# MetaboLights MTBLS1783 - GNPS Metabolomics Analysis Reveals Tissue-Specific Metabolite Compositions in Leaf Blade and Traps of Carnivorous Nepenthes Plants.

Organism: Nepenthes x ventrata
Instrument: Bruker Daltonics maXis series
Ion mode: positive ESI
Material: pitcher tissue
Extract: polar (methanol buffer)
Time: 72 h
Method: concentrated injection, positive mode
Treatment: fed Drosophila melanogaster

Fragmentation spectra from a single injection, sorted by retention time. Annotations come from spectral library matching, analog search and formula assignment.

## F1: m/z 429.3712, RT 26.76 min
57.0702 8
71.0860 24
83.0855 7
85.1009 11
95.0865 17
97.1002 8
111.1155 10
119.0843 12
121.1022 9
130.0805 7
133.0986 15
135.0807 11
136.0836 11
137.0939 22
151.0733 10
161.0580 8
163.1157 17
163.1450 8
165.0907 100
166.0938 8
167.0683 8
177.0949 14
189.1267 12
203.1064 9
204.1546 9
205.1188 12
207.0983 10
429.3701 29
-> Ion formula C29H49O2+; adduct and structure open. (p = 0.96).
Peak formulas, by exact mass: 57.0702 C4H9+; 71.0860 C5H11+; 83.0855 C6H11+; 85.1009 C6H13+; 97.1002 C7H13+; 119.0843 C9H11+; 135.0807 C9H11O+; 165.0907 C10H13O2+; 189.1267 C13H17O+; 203.1064 C13H15O2+; 429.3701 precursor

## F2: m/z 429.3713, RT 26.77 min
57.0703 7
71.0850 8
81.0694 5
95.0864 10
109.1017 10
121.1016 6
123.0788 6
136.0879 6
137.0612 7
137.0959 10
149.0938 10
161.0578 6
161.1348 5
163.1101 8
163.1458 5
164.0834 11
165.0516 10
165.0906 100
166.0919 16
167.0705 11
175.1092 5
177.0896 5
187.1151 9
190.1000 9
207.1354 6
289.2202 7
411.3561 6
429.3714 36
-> Ion formula C29H49O2+; adduct and structure open. (p = 0.98).
Peak formulas, by exact mass: 57.0703 C4H9+; 71.0850 C5H11+; 81.0694 C6H9+; 109.1017 C8H13+; 121.1016 C9H13+; 137.0959 C9H13O+; 164.0834 C10H12O2+•; 165.0906 C10H13O2+; 429.3714 precursor

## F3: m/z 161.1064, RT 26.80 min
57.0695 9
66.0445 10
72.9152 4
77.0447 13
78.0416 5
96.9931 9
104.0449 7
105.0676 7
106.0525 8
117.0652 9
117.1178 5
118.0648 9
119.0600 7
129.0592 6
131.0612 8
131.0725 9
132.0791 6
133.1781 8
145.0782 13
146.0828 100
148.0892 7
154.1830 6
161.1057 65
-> C10H13N2+; most likely C10H12N2 as [M+H]+. No structure assigned. (p = 0.90).
Possible structures for C10H12N2 [M+H]+ (probability): 2,3-dimethyl-1H-indol-5-amine, Cc1[nH]c2ccc(N)cc2c1C: 0.29; none of these: 0.71
Peak formulas, by exact mass: 57.0695 C4H9+; 118.0648 C8H8N+ (C2H5N lost); 119.0600 C7H7N2+ (C3H6 lost); 146.0828 C9H10N2+•; 161.1057 precursor

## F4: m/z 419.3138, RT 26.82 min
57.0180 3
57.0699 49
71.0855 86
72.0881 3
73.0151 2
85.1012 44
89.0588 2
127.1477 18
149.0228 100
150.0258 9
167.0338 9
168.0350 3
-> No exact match. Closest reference: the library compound, CC(CC(=O)OCC=CCO)C1CCC2C3CCC4CC(O)CCC4(C)C3CCC12C ([M+H]+ 433.3312), shifted by -14.0157 (-CH2). So [M+H]+ of C26H42O4. Probably one CH2 fewer (demethylated form or lower homolog); the site is not known. Treat the relationship as a lead only.
Peak formulas, by exact mass: 57.0699 C4H9+; 71.0855 C5H11+; 85.1012 C6H13+; 127.1477 C9H19+; 149.0228 C8H5O3+; 167.0338 C8H7O4+

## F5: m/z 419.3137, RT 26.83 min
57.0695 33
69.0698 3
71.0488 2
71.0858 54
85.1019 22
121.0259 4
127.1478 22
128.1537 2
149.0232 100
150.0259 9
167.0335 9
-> Formula only (level 4): C26H42O4, [M+H]+.
Peak formulas, by exact mass: 57.0695 C4H9+; 71.0858 C5H11+; 85.1019 C6H13+; 127.1478 C9H19+; 149.0232 C8H5O3+; 167.0335 C8H7O4+

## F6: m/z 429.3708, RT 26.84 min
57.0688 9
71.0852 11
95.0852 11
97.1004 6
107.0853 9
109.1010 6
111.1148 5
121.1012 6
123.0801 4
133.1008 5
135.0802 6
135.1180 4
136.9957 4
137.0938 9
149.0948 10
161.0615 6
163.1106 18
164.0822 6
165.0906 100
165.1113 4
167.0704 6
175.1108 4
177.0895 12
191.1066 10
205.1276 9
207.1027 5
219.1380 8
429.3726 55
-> Ion formula C29H49O2+; adduct and structure open. (p = 0.97).
Peak formulas, by exact mass: 57.0688 C4H9+; 71.0852 C5H11+; 95.0852 C7H11+; 97.1004 C7H13+; 107.0853 C8H11+; 109.1010 C8H13+; 121.1012 C9H13+; 123.0801 C8H11O+; 133.1008 C10H13+; 135.0802 C9H11O+; 149.0948 C10H13O+; 163.1106 C11H15O+; 165.0906 C10H13O2+; 191.1066 C12H15O2+; 219.1380 C14H19O2+; 429.3726 precursor

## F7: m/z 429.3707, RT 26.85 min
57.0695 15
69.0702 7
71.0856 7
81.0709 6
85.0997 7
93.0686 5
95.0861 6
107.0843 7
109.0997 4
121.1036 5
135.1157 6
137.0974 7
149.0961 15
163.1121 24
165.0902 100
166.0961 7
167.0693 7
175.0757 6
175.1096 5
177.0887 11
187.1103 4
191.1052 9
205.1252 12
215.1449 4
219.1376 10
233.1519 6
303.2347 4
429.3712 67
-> Ion formula C29H49O2+; adduct and structure open. Likely class: Prenol lipids. (p = 0.99).
Possible structures (probability): Cc1c(C)c2c(c(C)c1O)C=CC(C)(CCCC(C)CCCC(C)CCCC(C)C)O2 as [M+H]+: 0.12; Tocopherylquinone, CC1=C(C)C(=O)C(CCC(C)(O)CCCC(C)CCCC(C)CCCC(C)C)=C(C)C1=O as [M+H-H2O]+: 0.09; Cc1c(C)c2c(c(C)c1O)CCC(C)(CCCC(C)CCCC(C)CCCC(C)(C)O)O2 as [M+H-H2O]+: 0.04; 13-hydroxy-alpha-tocopherol, Cc1c(C)c2c(c(C)c1O)CCC(C)(CCCC(C)CCCC(C)CCCC(C)CO)O2 as [M+H-H2O]+: 0.03; none of these: 0.72
Peak formulas, by exact mass: 57.0695 C4H9+; 69.0702 C5H9+; 71.0856 C5H11+; 95.0861 C7H11+; 107.0843 C8H11+; 135.1157 C10H15+; 149.0961 C10H13O+; 163.1121 C11H15O+; 165.0902 C10H13O2+; 175.0757 C11H11O2+; 219.1376 C14H19O2+; 429.3712 precursor

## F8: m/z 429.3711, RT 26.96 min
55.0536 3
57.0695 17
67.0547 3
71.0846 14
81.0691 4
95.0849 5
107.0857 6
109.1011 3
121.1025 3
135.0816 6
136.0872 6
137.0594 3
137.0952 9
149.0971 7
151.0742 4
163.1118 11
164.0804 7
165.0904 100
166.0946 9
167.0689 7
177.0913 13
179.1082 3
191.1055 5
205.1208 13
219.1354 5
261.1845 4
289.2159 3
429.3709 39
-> Ion formula C29H49O2+; adduct and structure open. Likely class: Prenol lipids. (p = 0.98).
Possible structures for C29H48O2 [M+H]+ (probability): Cc1c(C)c2c(c(C)c1O)CCC(C)(C=CCC(C)CCCC(C)CCCC(C)C)O2: 0.26; none of these: 0.74
Peak formulas, by exact mass: 57.0695 C4H9+; 71.0846 C5H11+; 95.0849 C7H11+; 107.0857 C8H11+; 137.0952 C9H13O+; 151.0742 C9H11O2+; 163.1118 C11H15O+; 165.0904 C10H13O2+; 177.0913 C11H13O2+; 191.1055 C12H15O2+; 429.3709 precursor

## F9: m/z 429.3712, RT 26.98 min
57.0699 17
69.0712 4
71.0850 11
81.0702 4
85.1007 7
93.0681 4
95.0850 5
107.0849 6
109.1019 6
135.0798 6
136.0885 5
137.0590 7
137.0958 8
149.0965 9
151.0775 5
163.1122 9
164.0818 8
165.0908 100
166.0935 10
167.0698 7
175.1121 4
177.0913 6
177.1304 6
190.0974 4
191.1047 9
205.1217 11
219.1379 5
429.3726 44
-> Ion formula C29H49O2+; adduct and structure open. Likely class: Prenol lipids. (p = 0.98).
Possible structures for C29H48O2 [M+H]+ (probability): Cc1c(C)c2c(c(C)c1O)CCC(C)(C=CCC(C)CCCC(C)CCCC(C)C)O2: 0.26; none of these: 0.74
Peak formulas, by exact mass: 57.0699 C4H9+; 71.0850 C5H11+; 81.0702 C6H9+; 85.1007 C6H13+; 95.0850 C7H11+; 107.0849 C8H11+; 135.0798 C9H11O+; 137.0590 C8H9O2+; 137.0958 C9H13O+; 149.0965 C10H13O+; 163.1122 C11H15O+; 165.0908 C10H13O2+; 175.1121 C12H15O+; 177.0913 C11H13O2+; 205.1217 C13H17O2+; 219.1379 C14H19O2+; 429.3726 precursor

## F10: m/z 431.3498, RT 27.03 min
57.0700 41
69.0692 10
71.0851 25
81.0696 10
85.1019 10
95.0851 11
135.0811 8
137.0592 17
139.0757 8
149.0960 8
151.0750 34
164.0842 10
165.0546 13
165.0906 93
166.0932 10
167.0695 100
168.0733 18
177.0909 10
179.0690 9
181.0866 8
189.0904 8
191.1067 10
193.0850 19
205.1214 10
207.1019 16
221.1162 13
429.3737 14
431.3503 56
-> Ion formula C28H47O3+; adduct and structure open. (p = 0.93).
Possible structures for C28H46O3 [M+H]+ (probability): CC(=CCC1=C(O)C(C)=C(C)C(=O)C1=O)CCCC(C)CCCC(C)CCCC(C)C: 0.12; CC1=C(C)C2=C(CCC(C)(CCCC(C)CCCC(C)CCCC(C)C)O2)C(=O)C1=O: 0.03; Cc1c(O)cc2c(c1C)OC(C)(CCCC(C)CCCC(C)CCCC(C)C)CC2=O: 0.03; none of these: 0.82
Peak formulas, by exact mass: 57.0700 C4H9+; 69.0692 C5H9+; 71.0851 C5H11+; 81.0696 C6H9+; 85.1019 C6H13+; 95.0851 C7H11+; 135.0811 C9H11O+; 137.0592 C8H9O2+; 139.0757 C8H11O2+; 149.0960 C10H13O+; 151.0750 C9H11O2+; 165.0546 C9H9O3+; 165.0906 C10H13O2+; 167.0695 C9H11O3+; 177.0909 C11H13O2+; 179.0690 C10H11O3+; 189.0904 C12H13O2+; 191.1067 C12H15O2+; 193.0850 C11H13O3+; 205.1214 C13H17O2+; 207.1019 C12H15O3+; 221.1162 C13H17O3+; 431.3503 precursor

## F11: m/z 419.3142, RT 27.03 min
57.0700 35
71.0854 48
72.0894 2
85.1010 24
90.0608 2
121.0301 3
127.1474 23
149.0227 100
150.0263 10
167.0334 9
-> C26H42O4, [M+H]+: Diisononyl phthalate or an isomer (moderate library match). CC(C)CCCCCCOC(=O)c1ccccc1C(=O)OCCCCCCC(C)C. (Benzenoids / Benzene and substituted derivatives).
Peak formulas, by exact mass: 57.0700 C4H9+; 71.0854 C5H11+; 85.1010 C6H13+; 149.0227 C8H5O3+

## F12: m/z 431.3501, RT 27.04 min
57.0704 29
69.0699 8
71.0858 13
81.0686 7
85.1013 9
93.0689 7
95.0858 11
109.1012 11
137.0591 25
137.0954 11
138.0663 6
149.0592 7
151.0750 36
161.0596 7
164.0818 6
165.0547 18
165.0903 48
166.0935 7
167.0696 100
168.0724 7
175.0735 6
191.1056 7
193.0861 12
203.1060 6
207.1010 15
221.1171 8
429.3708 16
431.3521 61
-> Ion formula C28H47O3+; adduct and structure open. (p = 0.99).
Peak formulas, by exact mass: 57.0704 C4H9+; 69.0699 C5H9+; 71.0858 C5H11+; 85.1013 C6H13+; 93.0689 C7H9+; 95.0858 C7H11+; 109.1012 C8H13+; 137.0591 C8H9O2+; 137.0954 C9H13O+; 149.0592 C9H9O2+; 151.0750 C9H11O2+; 161.0596 C10H9O2+; 165.0547 C9H9O3+; 165.0903 C10H13O2+; 167.0696 C9H11O3+; 191.1056 C12H15O2+; 193.0861 C11H13O3+; 203.1060 C13H15O2+; 207.1010 C12H15O3+; 221.1171 C13H17O3+; 431.3521 precursor

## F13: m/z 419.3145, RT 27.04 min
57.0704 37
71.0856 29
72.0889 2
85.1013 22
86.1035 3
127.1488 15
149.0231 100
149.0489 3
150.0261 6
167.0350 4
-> Neutral formula C26H42O4 ([M+H]+); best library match Diisononyl phthalate, SMILES CC(C)CCCCCCOC(=O)c1ccccc1C(=O)OCCCCCCC(C)C. Ambiguous: Maxacalcitol (C=C1C(=CC=C2CCCC3(C)C2CCC3C(C)OCCC(C)(C)O)CC(O)CC1O) fits too. (Benzenoids / Benzene and substituted derivatives).
Peak formulas, by exact mass: 57.0704 C4H9+; 71.0856 C5H11+; 85.1013 C6H13+; 149.0231 C8H5O3+

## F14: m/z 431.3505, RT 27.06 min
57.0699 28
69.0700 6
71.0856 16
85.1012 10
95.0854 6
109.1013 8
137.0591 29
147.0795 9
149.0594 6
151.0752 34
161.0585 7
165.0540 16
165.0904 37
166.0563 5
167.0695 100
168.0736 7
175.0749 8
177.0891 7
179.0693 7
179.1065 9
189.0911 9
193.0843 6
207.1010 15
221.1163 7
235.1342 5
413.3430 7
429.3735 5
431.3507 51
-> Tentative composition C28H47O3+. (p = 0.78).
Peak formulas, by exact mass: 57.0699 C4H9+; 69.0700 C5H9+; 71.0856 C5H11+; 85.1012 C6H13+; 95.0854 C7H11+; 109.1013 C8H13+; 137.0591 C8H9O2+; 147.0795 C10H11O+; 149.0594 C9H9O2+; 151.0752 C9H11O2+; 161.0585 C10H9O2+; 165.0540 C9H9O3+; 165.0904 C10H13O2+; 167.0695 C9H11O3+; 175.0749 C11H11O2+; 179.0693 C10H11O3+; 179.1065 C11H15O2+; 189.0911 C12H13O2+; 207.1010 C12H15O3+; 221.1163 C13H17O3+; 431.3507 precursor

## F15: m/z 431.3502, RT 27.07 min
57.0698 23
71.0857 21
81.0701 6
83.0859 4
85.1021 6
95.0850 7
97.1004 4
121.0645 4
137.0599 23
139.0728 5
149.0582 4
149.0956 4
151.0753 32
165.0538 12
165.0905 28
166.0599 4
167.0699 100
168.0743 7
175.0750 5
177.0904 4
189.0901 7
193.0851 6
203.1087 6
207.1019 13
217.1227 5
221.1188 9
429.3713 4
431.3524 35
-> Ion formula C28H47O3+; adduct and structure open. (p = 0.99).
Peak formulas, by exact mass: 57.0698 C4H9+; 71.0857 C5H11+; 81.0701 C6H9+; 83.0859 C6H11+; 95.0850 C7H11+; 137.0599 C8H9O2+; 151.0753 C9H11O2+; 165.0538 C9H9O3+; 165.0905 C10H13O2+; 167.0699 C9H11O3+; 175.0750 C11H11O2+; 177.0904 C11H13O2+; 189.0901 C12H13O2+; 193.0851 C11H13O3+; 207.1019 C12H15O3+; 217.1227 C14H17O2+; 431.3524 precursor

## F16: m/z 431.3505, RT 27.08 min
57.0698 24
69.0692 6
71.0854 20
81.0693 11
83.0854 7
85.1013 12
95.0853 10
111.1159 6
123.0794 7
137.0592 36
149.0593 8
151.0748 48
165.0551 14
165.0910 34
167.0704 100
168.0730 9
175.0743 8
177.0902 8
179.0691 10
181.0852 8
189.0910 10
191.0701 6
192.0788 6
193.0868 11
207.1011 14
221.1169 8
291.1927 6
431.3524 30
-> Tentative composition C28H47O3+. (p = 0.78).
Peak formulas, by exact mass: 57.0698 C4H9+; 69.0692 C5H9+; 71.0854 C5H11+; 81.0693 C6H9+; 83.0854 C6H11+; 85.1013 C6H13+; 95.0853 C7H11+; 111.1159 C8H15+; 123.0794 C8H11O+; 137.0592 C8H9O2+; 149.0593 C9H9O2+; 151.0748 C9H11O2+; 165.0551 C9H9O3+; 165.0910 C10H13O2+; 167.0704 C9H11O3+; 175.0743 C11H11O2+; 177.0902 C11H13O2+; 179.0691 C10H11O3+; 181.0852 C10H13O3+; 189.0910 C12H13O2+; 191.0701 C11H11O3+; 207.1011 C12H15O3+; 221.1169 C13H17O3+; 431.3524 precursor

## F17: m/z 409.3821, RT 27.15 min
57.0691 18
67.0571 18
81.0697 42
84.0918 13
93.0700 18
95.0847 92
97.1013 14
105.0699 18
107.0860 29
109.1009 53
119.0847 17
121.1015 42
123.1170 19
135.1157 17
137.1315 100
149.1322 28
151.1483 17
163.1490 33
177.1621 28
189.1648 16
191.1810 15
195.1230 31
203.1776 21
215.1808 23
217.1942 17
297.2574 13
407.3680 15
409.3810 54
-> Ion formula C30H49+; adduct and structure open. (p = 1.00).
Peak formulas, by exact mass: 57.0691 C4H9+; 81.0697 C6H9+; 93.0700 C7H9+; 95.0847 C7H11+; 97.1013 C7H13+; 105.0699 C8H9+; 107.0860 C8H11+; 109.1009 C8H13+; 119.0847 C9H11+; 121.1015 C9H13+; 123.1170 C9H15+; 135.1157 C10H15+; 137.1315 C10H17+; 149.1322 C11H17+; 151.1483 C11H19+; 217.1942 C16H25+; 297.2574 C22H33+; 409.3810 precursor
